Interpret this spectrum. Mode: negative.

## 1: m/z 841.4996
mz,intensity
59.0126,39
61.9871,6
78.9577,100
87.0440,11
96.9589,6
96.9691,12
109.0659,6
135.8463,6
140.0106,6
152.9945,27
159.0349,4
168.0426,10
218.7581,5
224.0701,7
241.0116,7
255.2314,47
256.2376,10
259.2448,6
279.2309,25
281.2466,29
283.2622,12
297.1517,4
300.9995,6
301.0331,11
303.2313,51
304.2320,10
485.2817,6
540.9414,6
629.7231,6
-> Ion formula probably C46H75NaO10P-.
Peak formulas, by exact mass: 303.2313 C20H31O2-; 301.0331 C15H9O7-; 283.2622 C18H35O2-; 281.2466 C18H33O2-; 279.2309 C18H31O2-; 255.2314 C16H31O2-; 109.0659 C7H9O-; 96.9691 H2O4P-; 87.0440 C4H7O2-; 78.9577 O3P-; 59.0126 C2H3O2-

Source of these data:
Source given for the study: Rattus norvegicus
MS platform: Thermo Q Exactive HF-X Orbitrap
Run details: method: negative ion mode, reversed phase HSS T3; material: Rat H9C2 cell line; chromatography: Reversed phase; ACQUITY UPLC HSS T3 (100 x 2.1mm,1.8um)
Title: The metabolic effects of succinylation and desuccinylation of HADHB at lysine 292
